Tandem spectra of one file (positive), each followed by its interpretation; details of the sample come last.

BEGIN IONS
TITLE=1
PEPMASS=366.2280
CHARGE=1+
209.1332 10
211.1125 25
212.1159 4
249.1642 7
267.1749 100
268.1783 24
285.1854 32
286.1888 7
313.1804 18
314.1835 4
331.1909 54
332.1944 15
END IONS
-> Likely formula C20H28O5 ([M+NH4]+, ion C20H32NO5+). Elutes at 3.4 min.

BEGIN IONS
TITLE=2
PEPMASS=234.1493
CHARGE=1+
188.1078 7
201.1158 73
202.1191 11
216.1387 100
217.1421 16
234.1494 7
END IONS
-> Composition C14H20NO2+; not identified further. Class: Indoles and derivatives. Elutes at 2.6 min.

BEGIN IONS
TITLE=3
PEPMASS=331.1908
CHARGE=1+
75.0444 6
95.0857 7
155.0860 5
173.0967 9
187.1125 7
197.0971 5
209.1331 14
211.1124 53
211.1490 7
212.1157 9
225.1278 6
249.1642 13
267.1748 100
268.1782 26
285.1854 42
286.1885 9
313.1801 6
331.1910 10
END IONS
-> Composition C20H27O4+; not identified further. Elutes at 3.4 min.

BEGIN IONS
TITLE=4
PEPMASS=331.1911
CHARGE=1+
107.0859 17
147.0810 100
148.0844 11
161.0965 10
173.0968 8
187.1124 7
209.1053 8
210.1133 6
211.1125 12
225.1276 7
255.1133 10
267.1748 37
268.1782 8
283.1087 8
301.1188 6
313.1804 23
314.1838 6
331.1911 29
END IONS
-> Composition C20H27O4+; not identified further. Elutes at 3.0 min.

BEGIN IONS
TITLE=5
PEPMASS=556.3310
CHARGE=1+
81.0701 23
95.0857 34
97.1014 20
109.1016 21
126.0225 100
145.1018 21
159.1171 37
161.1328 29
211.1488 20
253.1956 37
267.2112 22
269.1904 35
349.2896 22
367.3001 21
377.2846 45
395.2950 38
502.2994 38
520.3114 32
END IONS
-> Likely formula C29H49NO7S ([M+H]+, ion C29H50NO7S+). Elutes at 3.7 min.

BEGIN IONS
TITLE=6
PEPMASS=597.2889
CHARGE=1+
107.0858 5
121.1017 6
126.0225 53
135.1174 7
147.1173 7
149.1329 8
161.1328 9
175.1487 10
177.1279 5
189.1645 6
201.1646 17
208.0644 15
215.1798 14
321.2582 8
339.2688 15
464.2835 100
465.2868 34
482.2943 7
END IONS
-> Taurochenodeoxycholic acid 3-sulfate, CC(CCC(=O)NCCS(=O)(=O)O)C1CCC2C3C(O)CC4CC(OS(=O)(=O)O)CCC4(C)C3CCC12C or a close isomer (C26H45NO9S2, [M+NH4]+). Elutes at 3.8 min.
Chance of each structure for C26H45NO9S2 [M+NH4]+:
Taurochenodeoxycholic acid 3-sulfate, CC(CCC(=O)NCCS(=O)(=O)O)C1CCC2C3C(O)CC4CC(OS(=O)(=O)O)CCC4(C)C3CCC12C: 38%
Taurochenodeoxycholic acid 7-sulfate, CC(CCC(=O)NCCS(=O)(=O)O)C1CCC2C3C(OS(=O)(=O)O)CC4CC(O)CCC4(C)C3CCC12C: 12%
taurodeoxycholic acid 3-sulfate, CC(CCC(=O)NCCS(=O)(=O)O)C1CCC2C3CCC4CC(OS(=O)(=O)O)CCC4(C)C3CC(O)C12C: 9%
something else: 41%

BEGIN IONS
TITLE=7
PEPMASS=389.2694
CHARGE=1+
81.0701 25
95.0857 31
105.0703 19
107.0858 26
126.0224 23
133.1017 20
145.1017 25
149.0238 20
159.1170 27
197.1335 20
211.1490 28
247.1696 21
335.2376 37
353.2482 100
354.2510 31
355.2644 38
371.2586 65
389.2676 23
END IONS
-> Composition C24H37O4+; not identified further. Elutes at 3.7 min.

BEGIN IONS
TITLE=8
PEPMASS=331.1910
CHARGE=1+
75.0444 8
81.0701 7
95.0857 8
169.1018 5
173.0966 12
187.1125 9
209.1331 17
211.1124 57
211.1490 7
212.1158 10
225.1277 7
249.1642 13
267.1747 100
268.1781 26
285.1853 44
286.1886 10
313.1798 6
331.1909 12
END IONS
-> Composition C20H27O4+; not identified further. Elutes at 3.2 min.

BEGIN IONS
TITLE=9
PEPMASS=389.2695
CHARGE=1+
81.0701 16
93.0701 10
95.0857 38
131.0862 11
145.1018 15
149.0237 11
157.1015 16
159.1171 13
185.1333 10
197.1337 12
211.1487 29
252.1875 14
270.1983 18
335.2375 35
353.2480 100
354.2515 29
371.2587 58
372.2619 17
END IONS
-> Composition C24H37O4+; not identified further. Elutes at 3.5 min.

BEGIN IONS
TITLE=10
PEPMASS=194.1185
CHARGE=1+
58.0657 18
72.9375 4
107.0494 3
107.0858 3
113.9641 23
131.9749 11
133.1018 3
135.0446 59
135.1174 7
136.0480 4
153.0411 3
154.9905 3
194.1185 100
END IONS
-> Composition C11H16NO2+; not identified further. Elutes at 3.9 min.
Chance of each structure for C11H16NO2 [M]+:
(4-carboxyphenyl)methyl-trimethylazanium, C[N+](C)(C)Cc1ccc(C(=O)O)cc1: 30%
something else: 70%

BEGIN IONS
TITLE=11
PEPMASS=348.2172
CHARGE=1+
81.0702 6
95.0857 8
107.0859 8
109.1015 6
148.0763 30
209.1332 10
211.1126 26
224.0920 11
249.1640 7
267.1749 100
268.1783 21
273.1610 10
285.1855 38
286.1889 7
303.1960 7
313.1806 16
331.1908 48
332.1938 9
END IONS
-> Composition C20H30NO4+; not identified further. Elutes at 3.2 min.

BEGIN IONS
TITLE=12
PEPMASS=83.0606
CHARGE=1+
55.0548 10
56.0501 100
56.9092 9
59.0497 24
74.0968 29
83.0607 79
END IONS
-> Likely formula C4H6N2 ([M+H]+, ion C4H7N2+). Elutes at 3.2 min.
Chance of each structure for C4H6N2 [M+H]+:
Fomepizole, Cc1cn[nH]c1: 18%
4-methylimidazole, Cc1cnc[nH]1: 8%
N-methylpyrazole, Cn1cccn1: 4%
something else: 70%

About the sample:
Organism or sample type: Mus musculus
Instrument: Q-Exactive
Preparation in this study: Fecal pellets extracted in 50:50 methanol-water, dried, resuspended; Vanquish UPLC with C18 Kinetex column, Q Exactive, water/acetonitrile with 0.1% formic acid.
Material: feces
Study: assorted dataset
Repository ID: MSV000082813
